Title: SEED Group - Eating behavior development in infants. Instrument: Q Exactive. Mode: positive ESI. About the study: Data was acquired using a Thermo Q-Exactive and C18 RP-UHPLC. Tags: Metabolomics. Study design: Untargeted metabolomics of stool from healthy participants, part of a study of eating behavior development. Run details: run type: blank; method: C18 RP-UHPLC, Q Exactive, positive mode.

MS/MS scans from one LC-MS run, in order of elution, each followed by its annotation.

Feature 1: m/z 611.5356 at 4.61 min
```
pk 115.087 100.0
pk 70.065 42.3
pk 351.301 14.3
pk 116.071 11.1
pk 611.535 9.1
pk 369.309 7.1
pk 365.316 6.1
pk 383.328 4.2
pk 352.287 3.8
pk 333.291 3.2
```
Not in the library, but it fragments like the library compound (CCCCCCCCCCCCCCC(=O)OC(CCCCCCC)CCCCCCC(=O)NC(CCCN)C(=O)O) offset by +14.0157 = +CH2. 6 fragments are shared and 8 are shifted. Ion C36H71N2O5+, neutral C36H70N2O5. Suggests one more CH2 (methylated form or homolog). The scaffold is a hypothesis.
Assigned peaks: 611.535 precursor; 365.316 C22H41N2O2+; 351.301 C21H39N2O2+; 333.291 C21H37N2O+; 116.071 C5H10NO2+; 115.087 C5H11N2O+; 70.065 C4H8N+

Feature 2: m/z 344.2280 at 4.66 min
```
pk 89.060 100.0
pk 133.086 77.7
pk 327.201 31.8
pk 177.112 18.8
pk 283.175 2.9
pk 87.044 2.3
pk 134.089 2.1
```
heptaethylene glycol, OCCOCCOCCOCCOCCOCCOCCO; C14H30O8, [M+NH4]+. No standard was run. Class: Organooxygen compounds. Estimated probability 0.96.
Assigned peaks: 327.201 C14H31O8+; 177.112 C8H17O4+ (piece *CCOCCOCCOCCO); 133.086 C6H13O3+ (piece *CCOCCOCCO); 89.060 C4H9O2+ (piece *CCOCCO)
Possible structures for C14H30O8 [M+NH4]+ (probability): heptaethylene glycol, OCCOCCOCCOCCOCCOCCOCCO: 0.96; none of these: 0.04

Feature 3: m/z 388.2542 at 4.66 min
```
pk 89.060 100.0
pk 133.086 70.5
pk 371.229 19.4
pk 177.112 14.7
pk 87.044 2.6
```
Octaethylene glycol, OCCOCCOCCOCCOCCOCCOCCOCCO; C16H34O9, [M+NH4]+. No standard was run. Class: Organooxygen compounds. Estimated probability 0.90.
Assigned peaks: 371.229 C16H35O9+; 177.112 C8H17O4+ (piece *CCOCCOCCOCCO); 133.086 C6H13O3+ (piece *CCOCCOCCO); 89.060 C4H9O2+ (piece *CCOCCO)
Possible structures for C16H34O9 [M+NH4]+ (probability): Octaethylene glycol, OCCOCCOCCOCCOCCOCCOCCOCCO: 0.90; none of these: 0.10

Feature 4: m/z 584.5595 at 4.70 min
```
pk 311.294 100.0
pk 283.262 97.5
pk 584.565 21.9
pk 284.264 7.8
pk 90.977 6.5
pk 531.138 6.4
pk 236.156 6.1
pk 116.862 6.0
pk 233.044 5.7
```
Ion C36H74NO4+, likely [M+NH4]+ of C36H70O4; structure open. Class: Fatty Acyls. Estimated probability 0.98.
Assigned peaks: 584.565 precursor; 311.294 C20H39O2+; 283.262 C18H35O2+
Possible structures for C36H70O4 [M+NH4]+ (probability): 2-hexadecanoyloxyethyl octadecanoate, CCCCCCCCCCCCCCCCCC(=O)OCCOC(=O)CCCCCCCCCCCCCCC: 0.22; 3-hexadecanoyloxybutyl hexadecanoate, CCCCCCCCCCCCCCCC(=O)OCCC(C)OC(=O)CCCCCCCCCCCCCCC: 0.05; none of these: 0.73

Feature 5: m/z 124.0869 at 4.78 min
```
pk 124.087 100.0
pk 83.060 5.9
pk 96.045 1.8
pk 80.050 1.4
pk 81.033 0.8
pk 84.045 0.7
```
The ion is C6H10N3+. Estimated probability 0.99.
Assigned peaks: 124.087 precursor; 83.060 C4H7N2+; 80.050 C5H6N+

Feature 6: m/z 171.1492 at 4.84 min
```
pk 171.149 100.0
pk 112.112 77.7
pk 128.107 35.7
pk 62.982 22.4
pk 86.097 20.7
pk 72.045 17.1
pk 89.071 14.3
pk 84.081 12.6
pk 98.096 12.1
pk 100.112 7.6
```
Ion C9H19N2O+, likely [M+H]+ of C9H18N2O; structure open. Estimated probability 0.85.
Assigned peaks: 171.149 precursor; 128.107 C7H14NO+; 112.112 C7H14N+; 100.112 C6H14N+; 98.096 C6H12N+; 89.071 C3H9N2O+; 86.097 C5H12N+; 84.081 C5H10N+; 72.045 C3H6NO+

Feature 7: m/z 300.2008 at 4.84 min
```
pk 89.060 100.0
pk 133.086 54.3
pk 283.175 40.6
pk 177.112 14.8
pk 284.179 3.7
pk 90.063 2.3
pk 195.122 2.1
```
Hexaethylene glycol, OCCOCCOCCOCCOCCOCCO; C12H26O7, [M+NH4]+. No standard was run. Class: Organooxygen compounds. Estimated probability 0.94.
Assigned peaks: 283.175 C12H27O7+; 133.086 C6H13O3+ (piece *CCOCCOCCO); 89.060 C4H9O2+ (piece *CCOCCO)
Possible structures for C12H26O7 [M+NH4]+ (probability): Hexaethylene glycol, OCCOCCOCCOCCOCCOCCO: 0.94; none of these: 0.06

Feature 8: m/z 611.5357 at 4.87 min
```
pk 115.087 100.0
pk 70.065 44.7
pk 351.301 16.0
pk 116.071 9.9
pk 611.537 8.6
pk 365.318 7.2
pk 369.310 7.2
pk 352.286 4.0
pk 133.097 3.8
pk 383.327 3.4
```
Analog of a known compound (CCCCCCCCCCCCCCC(=O)OC(CCCCCCC)CCCCCCC(=O)NC(CCCN)C(=O)O); mass difference +14.0157, +CH2. 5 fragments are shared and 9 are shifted. Formula C36H70N2O5, [M+H]+. Probably one more CH2 (methylated form or homolog); the site is not known. The formula is firmer than the structure.
Assigned peaks: 611.537 precursor; 383.327 C22H43N2O3+; 369.310 C21H41N2O3+; 351.301 C21H39N2O2+; 133.097 C5H13N2O2+; 116.071 C5H10NO2+; 115.087 C5H11N2O+; 70.065 C4H8N+

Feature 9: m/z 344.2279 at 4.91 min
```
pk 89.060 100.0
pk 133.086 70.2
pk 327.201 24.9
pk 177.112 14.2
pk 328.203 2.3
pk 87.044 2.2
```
heptaethylene glycol, OCCOCCOCCOCCOCCOCCOCCO; C14H30O8, [M+NH4]+. No standard was run. Class: Organooxygen compounds. Estimated probability 0.96.
Assigned peaks: 327.201 C14H31O8+; 177.112 C8H17O4+ (piece *CCOCCOCCOCCO); 133.086 C6H13O3+ (piece *CCOCCOCCO); 89.060 C4H9O2+ (piece *CCOCCO)
Possible structures for C14H30O8 [M+NH4]+ (probability): heptaethylene glycol, OCCOCCOCCOCCOCCOCCOCCO: 0.96; none of these: 0.04

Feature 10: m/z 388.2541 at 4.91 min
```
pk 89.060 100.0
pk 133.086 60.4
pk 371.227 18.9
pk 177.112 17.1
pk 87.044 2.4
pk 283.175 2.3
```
Octaethylene glycol, OCCOCCOCCOCCOCCOCCOCCOCCO; C16H34O9, [M+NH4]+. No standard was run. Class: Organooxygen compounds. Estimated probability 0.91.
Assigned peaks: 371.227 C16H35O9+; 177.112 C8H17O4+ (piece *CCOCCOCCOCCO); 133.086 C6H13O3+ (piece *CCOCCOCCO); 89.060 C4H9O2+ (piece *CCOCCO)
Possible structures for C16H34O9 [M+NH4]+ (probability): Octaethylene glycol, OCCOCCOCCOCCOCCOCCOCCOCCO: 0.91; none of these: 0.09

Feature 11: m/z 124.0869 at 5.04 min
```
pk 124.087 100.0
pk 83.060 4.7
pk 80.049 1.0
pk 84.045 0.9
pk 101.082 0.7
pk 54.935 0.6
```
The ion is C6H10N3+. Estimated probability 0.99.
Assigned peaks: 124.087 precursor; 83.060 C4H7N2+; 80.049 C5H6N+

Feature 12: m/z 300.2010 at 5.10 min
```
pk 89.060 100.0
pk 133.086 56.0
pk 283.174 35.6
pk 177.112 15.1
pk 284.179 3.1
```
Hexaethylene glycol, OCCOCCOCCOCCOCCOCCO; C12H26O7, [M+NH4]+. No standard was run. Class: Organooxygen compounds. Estimated probability 0.94.
Assigned peaks: 283.174 C12H27O7+; 133.086 C6H13O3+ (piece *CCOCCOCCO); 89.060 C4H9O2+ (piece *CCOCCO)
Possible structures for C12H26O7 [M+NH4]+ (probability): Hexaethylene glycol, OCCOCCOCCOCCOCCOCCO: 0.94; none of these: 0.06

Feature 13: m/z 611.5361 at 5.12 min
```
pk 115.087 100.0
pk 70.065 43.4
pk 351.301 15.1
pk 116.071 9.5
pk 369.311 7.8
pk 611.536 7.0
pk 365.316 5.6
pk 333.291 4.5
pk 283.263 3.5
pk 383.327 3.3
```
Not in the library, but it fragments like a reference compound (CCCCCCCCCCCCCCC(=O)OC(CCCCCCC)CCCCCCC(=O)NC(CCCN)C(=O)O) offset by +14.0157 = +CH2. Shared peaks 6, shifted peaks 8. Formula C36H70N2O5, [M+H]+. Suggests one more CH2 (methylated form or homolog). The link is tentative.
Assigned peaks: 611.536 precursor; 383.327 C22H43N2O3+; 369.311 C21H41N2O3+; 365.316 C22H41N2O2+; 351.301 C21H39N2O2+; 333.291 C21H37N2O+; 116.071 C5H10NO2+; 115.087 C5H11N2O+; 70.065 C4H8N+

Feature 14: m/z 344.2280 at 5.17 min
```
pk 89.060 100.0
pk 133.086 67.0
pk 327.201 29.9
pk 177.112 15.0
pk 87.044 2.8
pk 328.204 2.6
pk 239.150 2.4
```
heptaethylene glycol, OCCOCCOCCOCCOCCOCCOCCO; C14H30O8, [M+NH4]+. No standard was run. Class: Organooxygen compounds. Estimated probability 0.96.
Assigned peaks: 327.201 C14H31O8+; 177.112 C8H17O4+ (piece *CCOCCOCCOCCO); 133.086 C6H13O3+ (piece *CCOCCOCCO); 89.060 C4H9O2+ (piece *CCOCCO)
Possible structures for C14H30O8 [M+NH4]+ (probability): heptaethylene glycol, OCCOCCOCCOCCOCCOCCOCCO: 0.96; none of these: 0.04

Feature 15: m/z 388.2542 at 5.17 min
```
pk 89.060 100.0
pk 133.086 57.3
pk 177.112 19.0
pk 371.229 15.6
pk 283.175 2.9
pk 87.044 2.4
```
Octaethylene glycol, OCCOCCOCCOCCOCCOCCOCCOCCO; C16H34O9, [M+NH4]+. No standard was run. Class: Organooxygen compounds. Estimated probability 0.90.
Assigned peaks: 177.112 C8H17O4+ (piece *CCOCCOCCOCCO); 133.086 C6H13O3+ (piece *CCOCCOCCO); 89.060 C4H9O2+ (piece *CCOCCO)
Possible structures for C16H34O9 [M+NH4]+ (probability): Octaethylene glycol, OCCOCCOCCOCCOCCOCCOCCOCCO: 0.90; none of these: 0.10

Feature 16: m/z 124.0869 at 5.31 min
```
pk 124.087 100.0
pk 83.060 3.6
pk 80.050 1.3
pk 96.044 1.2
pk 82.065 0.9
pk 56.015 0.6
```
The ion is C6H10N3+. Estimated probability 1.00.
Assigned peaks: 124.087 precursor; 83.060 C4H7N2+; 82.065 C5H8N+; 80.050 C5H6N+

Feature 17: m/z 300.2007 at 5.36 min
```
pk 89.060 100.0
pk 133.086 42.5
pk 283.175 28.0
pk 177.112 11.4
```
Hexaethylene glycol, OCCOCCOCCOCCOCCOCCO; C12H26O7, [M+NH4]+. No standard was run. Class: Organooxygen compounds. Estimated probability 0.94.
Assigned peaks: 283.175 C12H27O7+; 133.086 C6H13O3+ (piece *CCOCCOCCO); 89.060 C4H9O2+ (piece *CCOCCO)
Possible structures for C12H26O7 [M+NH4]+ (probability): Hexaethylene glycol, OCCOCCOCCOCCOCCOCCO: 0.94; none of these: 0.06

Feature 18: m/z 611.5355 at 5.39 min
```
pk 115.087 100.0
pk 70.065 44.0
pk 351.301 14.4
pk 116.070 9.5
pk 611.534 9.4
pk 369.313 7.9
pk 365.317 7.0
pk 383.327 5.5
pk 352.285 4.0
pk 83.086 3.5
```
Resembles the [M+H]+ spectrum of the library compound (CCCCCCCCCCCCCCC(=O)OC(CCCCCCC)CCCCCCC(=O)NC(CCCN)C(=O)O, m/z 597.5201); the precursor differs by +CH2. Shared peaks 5, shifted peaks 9. Formula C36H70N2O5, [M+H]+. Likely change: one more CH2 (methylated form or homolog). The link is tentative.
Assigned peaks: 611.534 precursor; 383.327 C22H43N2O3+; 365.317 C22H41N2O2+; 352.285 C21H38NO3+; 351.301 C21H39N2O2+; 116.070 C5H10NO2+; 115.087 C5H11N2O+; 70.065 C4H8N+

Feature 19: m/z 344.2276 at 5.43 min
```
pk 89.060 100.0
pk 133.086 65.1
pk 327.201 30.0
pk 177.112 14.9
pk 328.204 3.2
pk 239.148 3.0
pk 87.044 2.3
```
heptaethylene glycol, OCCOCCOCCOCCOCCOCCOCCO; C14H30O8, [M+NH4]+. No standard was run. Class: Organooxygen compounds. Estimated probability 0.96.
Assigned peaks: 327.201 C14H31O8+; 177.112 C8H17O4+ (piece *CCOCCOCCOCCO); 133.086 C6H13O3+ (piece *CCOCCOCCO); 89.060 C4H9O2+ (piece *CCOCCO)
Possible structures for C14H30O8 [M+NH4]+ (probability): heptaethylene glycol, OCCOCCOCCOCCOCCOCCOCCO: 0.96; none of these: 0.04

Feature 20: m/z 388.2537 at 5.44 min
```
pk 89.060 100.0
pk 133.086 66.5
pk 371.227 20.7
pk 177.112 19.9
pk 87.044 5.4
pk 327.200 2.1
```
Octaethylene glycol, OCCOCCOCCOCCOCCOCCOCCOCCO; C16H34O9, [M+NH4]+. No standard was run. Class: Organooxygen compounds. Estimated probability 0.90.
Assigned peaks: 371.227 C16H35O9+; 177.112 C8H17O4+ (piece *CCOCCOCCOCCO); 133.086 C6H13O3+ (piece *CCOCCOCCO); 89.060 C4H9O2+ (piece *CCOCCO); 87.044 C4H7O2+
Possible structures for C16H34O9 [M+NH4]+ (probability): Octaethylene glycol, OCCOCCOCCOCCOCCOCCOCCOCCO: 0.90; none of these: 0.10

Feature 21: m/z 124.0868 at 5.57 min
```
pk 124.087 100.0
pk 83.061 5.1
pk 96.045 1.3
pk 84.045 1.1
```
The ion is C6H10N3+. Estimated probability 0.99.
Assigned peaks: 124.087 precursor; 83.061 C4H7N2+

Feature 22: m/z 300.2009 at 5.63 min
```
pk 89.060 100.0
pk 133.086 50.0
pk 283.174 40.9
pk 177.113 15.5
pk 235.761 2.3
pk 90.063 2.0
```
Hexaethylene glycol, OCCOCCOCCOCCOCCOCCO; C12H26O7, [M+NH4]+. No standard was run. Class: Organooxygen compounds. Estimated probability 0.94.
Assigned peaks: 283.174 C12H27O7+; 133.086 C6H13O3+ (piece *CCOCCOCCO); 89.060 C4H9O2+ (piece *CCOCCO)
Possible structures for C12H26O7 [M+NH4]+ (probability): Hexaethylene glycol, OCCOCCOCCOCCOCCOCCO: 0.94; none of these: 0.06

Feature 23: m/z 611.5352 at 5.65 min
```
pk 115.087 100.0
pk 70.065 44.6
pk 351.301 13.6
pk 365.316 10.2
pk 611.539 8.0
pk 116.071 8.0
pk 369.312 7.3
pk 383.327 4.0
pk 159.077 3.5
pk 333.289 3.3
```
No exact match. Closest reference: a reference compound, CCCCCCCCCCCCCCC(=O)OC(CCCCCCC)CCCCCCC(=O)NC(CCCN)C(=O)O ([M+H]+ 597.5201), shifted by +14.0157 (+CH2). 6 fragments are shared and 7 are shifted. Likely C36H70N2O5, observed as [M+H]+. Likely change: one more CH2 (methylated form or homolog). The link is tentative.
Assigned peaks: 611.539 precursor; 383.327 C22H43N2O3+; 369.312 C21H41N2O3+; 365.316 C22H41N2O2+; 351.301 C21H39N2O2+; 333.289 C21H37N2O+; 159.077 C6H11N2O3+; 116.071 C5H10NO2+; 115.087 C5H11N2O+; 70.065 C4H8N+

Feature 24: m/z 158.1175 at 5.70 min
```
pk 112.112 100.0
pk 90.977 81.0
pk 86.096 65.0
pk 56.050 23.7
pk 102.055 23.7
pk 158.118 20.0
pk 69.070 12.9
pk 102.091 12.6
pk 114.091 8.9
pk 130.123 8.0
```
Ion C8H16NO2+, likely [M+H]+ of C8H15NO2; structure open. Class: Carboxylic acids and derivatives. Estimated probability 0.90.
Assigned peaks: 158.118 precursor; 130.123 C7H16NO+; 114.091 C6H12NO+; 112.112 C7H14N+; 102.091 C5H12NO+; 102.055 C4H8NO2+; 86.096 C5H12N+; 69.070 C5H9+; 56.050 C3H6N+
Possible structures for C8H15NO2 [M+H]+ (probability): 2-(ethenylamino)-4-methylpentanoic acid, C=CNC(CC(C)C)C(=O)O: 0.07; 2-methyl-4-(2-methylpropyl)-1,3-oxazolidin-5-one, CC(C)CC1NC(C)OC1=O: 0.07; none of these: 0.86

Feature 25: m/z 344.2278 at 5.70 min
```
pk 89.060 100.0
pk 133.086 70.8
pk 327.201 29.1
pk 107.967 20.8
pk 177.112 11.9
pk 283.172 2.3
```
heptaethylene glycol, OCCOCCOCCOCCOCCOCCOCCO; C14H30O8, [M+NH4]+. No standard was run. Class: Organooxygen compounds. Estimated probability 0.95.
Assigned peaks: 327.201 C14H31O8+; 177.112 C8H17O4+ (piece *CCOCCOCCOCCO); 133.086 C6H13O3+ (piece *CCOCCOCCO); 89.060 C4H9O2+ (piece *CCOCCO)
Possible structures for C14H30O8 [M+NH4]+ (probability): heptaethylene glycol, OCCOCCOCCOCCOCCOCCOCCO: 0.95; none of these: 0.05

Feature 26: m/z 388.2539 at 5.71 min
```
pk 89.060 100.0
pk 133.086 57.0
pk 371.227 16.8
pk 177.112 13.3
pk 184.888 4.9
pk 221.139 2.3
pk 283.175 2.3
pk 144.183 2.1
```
Octaethylene glycol, OCCOCCOCCOCCOCCOCCOCCOCCO; C16H34O9, [M+NH4]+. No standard was run. Class: Organooxygen compounds. Estimated probability 0.90.
Assigned peaks: 371.227 C16H35O9+; 177.112 C8H17O4+ (piece *CCOCCOCCOCCO); 133.086 C6H13O3+ (piece *CCOCCOCCO); 89.060 C4H9O2+ (piece *CCOCCO)
Possible structures for C16H34O9 [M+NH4]+ (probability): Octaethylene glycol, OCCOCCOCCOCCOCCOCCOCCOCCO: 0.90; none of these: 0.10

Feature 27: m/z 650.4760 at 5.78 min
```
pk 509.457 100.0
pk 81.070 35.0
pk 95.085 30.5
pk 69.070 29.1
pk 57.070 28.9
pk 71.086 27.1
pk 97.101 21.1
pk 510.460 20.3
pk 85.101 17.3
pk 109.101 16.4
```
PE 29:0, C34H68NO8P, [M+H]+; phosphatidylethanolamine by its class-specific fragments.
Assigned peaks: 509.457 C32H61O4+; 109.101 C8H13+; 97.101 C7H13+; 95.085 C7H11+; 85.101 C6H13+; 81.070 C6H9+; 71.086 C5H11+; 69.070 C5H9+; 57.070 C4H9+

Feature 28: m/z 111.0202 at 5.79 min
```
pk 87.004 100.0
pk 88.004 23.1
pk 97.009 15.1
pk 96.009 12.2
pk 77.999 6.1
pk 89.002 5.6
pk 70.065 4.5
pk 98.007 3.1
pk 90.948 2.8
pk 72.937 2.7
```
Unknown.

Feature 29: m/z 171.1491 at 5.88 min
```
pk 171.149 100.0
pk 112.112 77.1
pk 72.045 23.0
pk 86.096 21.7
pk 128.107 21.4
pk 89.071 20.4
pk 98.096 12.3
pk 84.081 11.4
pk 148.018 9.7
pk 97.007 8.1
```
Ion C9H19N2O+, likely [M+H]+ of C9H18N2O; structure open. Estimated probability 0.82.
Assigned peaks: 171.149 precursor; 128.107 C7H14NO+; 112.112 C7H14N+; 98.096 C6H12N+; 89.071 C3H9N2O+; 86.096 C5H12N+; 84.081 C5H10N+; 72.045 C3H6NO+

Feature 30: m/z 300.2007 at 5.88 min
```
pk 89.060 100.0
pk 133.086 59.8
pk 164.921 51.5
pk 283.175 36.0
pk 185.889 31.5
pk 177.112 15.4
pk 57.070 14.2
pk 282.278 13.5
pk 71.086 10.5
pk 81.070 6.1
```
Hexaethylene glycol, OCCOCCOCCOCCOCCOCCO; C12H26O7, [M+NH4]+. No standard was run. Class: Organooxygen compounds. Estimated probability 0.93.
Assigned peaks: 283.175 C12H27O7+; 133.086 C6H13O3+ (piece *CCOCCOCCO); 89.060 C4H9O2+ (piece *CCOCCO); 81.070 C6H9+; 71.086 C5H11+; 57.070 C4H9+
Possible structures for C12H26O7 [M+NH4]+ (probability): Hexaethylene glycol, OCCOCCOCCOCCOCCOCCO: 0.93; none of these: 0.07

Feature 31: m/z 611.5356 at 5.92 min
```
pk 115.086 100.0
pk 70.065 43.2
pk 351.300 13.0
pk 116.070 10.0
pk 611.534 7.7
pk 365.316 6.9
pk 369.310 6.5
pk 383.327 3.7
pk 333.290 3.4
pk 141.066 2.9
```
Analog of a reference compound (CCCCCCCCCCCCCCC(=O)OC(CCCCCCC)CCCCCCC(=O)NC(CCCN)C(=O)O); mass difference +14.0157, +CH2. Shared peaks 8, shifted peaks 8. Formula C36H70N2O5, [M+H]+. Reads as one more CH2 (methylated form or homolog). The link is tentative.
Assigned peaks: 611.534 precursor; 383.327 C22H43N2O3+; 369.310 C21H41N2O3+; 365.316 C22H41N2O2+; 351.300 C21H39N2O2+; 333.290 C21H37N2O+; 141.066 C6H9N2O2+; 116.070 C5H10NO2+; 115.086 C5H11N2O+; 70.065 C4H8N+

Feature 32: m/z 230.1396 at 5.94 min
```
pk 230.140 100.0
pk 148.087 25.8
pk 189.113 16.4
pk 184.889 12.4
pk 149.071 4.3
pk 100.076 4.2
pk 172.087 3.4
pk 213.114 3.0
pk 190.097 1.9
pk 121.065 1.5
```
The ion is C12H16N5+. Estimated probability 0.94.
Assigned peaks: 230.140 precursor; 213.114 C12H13N4+; 189.113 C10H13N4+; 172.087 C10H10N3+; 148.087 C8H10N3+

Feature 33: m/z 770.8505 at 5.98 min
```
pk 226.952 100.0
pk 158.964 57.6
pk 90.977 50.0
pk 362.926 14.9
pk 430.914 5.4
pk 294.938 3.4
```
Unassigned.

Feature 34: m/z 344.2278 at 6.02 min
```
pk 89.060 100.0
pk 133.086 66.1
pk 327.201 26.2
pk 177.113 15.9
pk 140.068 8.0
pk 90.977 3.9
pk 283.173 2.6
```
heptaethylene glycol, OCCOCCOCCOCCOCCOCCOCCO; C14H30O8, [M+NH4]+. No standard was run. Class: Organooxygen compounds. Estimated probability 0.96.
Assigned peaks: 327.201 C14H31O8+; 177.113 C8H17O4+ (piece *CCOCCOCCOCCO); 133.086 C6H13O3+ (piece *CCOCCOCCO); 89.060 C4H9O2+ (piece *CCOCCO)
Possible structures for C14H30O8 [M+NH4]+ (probability): heptaethylene glycol, OCCOCCOCCOCCOCCOCCOCCO: 0.96; none of these: 0.04

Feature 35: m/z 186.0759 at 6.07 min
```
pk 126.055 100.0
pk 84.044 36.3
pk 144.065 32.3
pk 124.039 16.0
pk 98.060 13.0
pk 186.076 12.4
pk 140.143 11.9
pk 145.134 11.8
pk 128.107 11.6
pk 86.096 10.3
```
The ion is C8H12NO4+. Estimated probability 1.00.
Assigned peaks: 186.076 precursor; 144.065 C6H10NO3+; 126.055 C6H8NO2+; 124.039 C6H6NO2+; 98.060 C5H8NO+; 86.096 C5H12N+; 84.044 C4H6NO+
Possible structures (probability): CC(=O)NC1C2OCC(O2)C(O)C1O as [M+H-H2O]+: 0.06; N-acetylglucosamine, CC(=O)NC1C(O)OC(CO)C(O)C1O as [M+H-2H2O]+: 0.05; CC(=O)NC1=CC(O)C(CO)OC1O as [M+H-H2O]+: 0.03; none of these: 0.86

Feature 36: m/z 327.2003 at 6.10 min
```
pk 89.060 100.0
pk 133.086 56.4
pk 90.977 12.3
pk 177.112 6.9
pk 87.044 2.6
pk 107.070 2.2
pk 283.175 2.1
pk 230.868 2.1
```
heptaethylene glycol, OCCOCCOCCOCCOCCOCCOCCO; C14H30O8, [M+H]+. No standard was run. Class: Organooxygen compounds. Estimated probability 0.97.
Assigned peaks: 177.112 C8H17O4+ (piece *CCOCCOCCOCCO); 133.086 C6H13O3+ (piece *CCOCCOCCO); 89.060 C4H9O2+ (piece *CCOCCO)
Possible structures for C14H30O8 [M+H]+ (probability): heptaethylene glycol, OCCOCCOCCOCCOCCOCCOCCO: 0.97; none of these: 0.03

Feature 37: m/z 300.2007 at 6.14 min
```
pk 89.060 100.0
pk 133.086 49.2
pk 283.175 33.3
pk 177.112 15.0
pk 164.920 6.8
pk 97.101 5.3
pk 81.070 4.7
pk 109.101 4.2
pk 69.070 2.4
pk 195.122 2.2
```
Hexaethylene glycol, OCCOCCOCCOCCOCCOCCO; C12H26O7, [M+NH4]+. No standard was run. Class: Organooxygen compounds. Estimated probability 0.93.
Assigned peaks: 283.175 C12H27O7+; 133.086 C6H13O3+ (piece *CCOCCOCCO); 109.101 C8H13+; 97.101 C7H13+; 89.060 C4H9O2+ (piece *CCOCCO); 81.070 C6H9+
Possible structures for C12H26O7 [M+NH4]+ (probability): Hexaethylene glycol, OCCOCCOCCOCCOCCOCCO: 0.93; none of these: 0.07

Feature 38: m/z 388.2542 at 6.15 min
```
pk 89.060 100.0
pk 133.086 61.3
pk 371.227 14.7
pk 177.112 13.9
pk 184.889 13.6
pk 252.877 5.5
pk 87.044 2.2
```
Octaethylene glycol, OCCOCCOCCOCCOCCOCCOCCOCCO; C16H34O9, [M+NH4]+. No standard was run. Class: Organooxygen compounds. Estimated probability 0.91.
Assigned peaks: 371.227 C16H35O9+; 177.112 C8H17O4+ (piece *CCOCCOCCOCCO); 133.086 C6H13O3+ (piece *CCOCCOCCO); 89.060 C4H9O2+ (piece *CCOCCO)
Possible structures for C16H34O9 [M+NH4]+ (probability): Octaethylene glycol, OCCOCCOCCOCCOCCOCCOCCOCCO: 0.91; none of these: 0.09
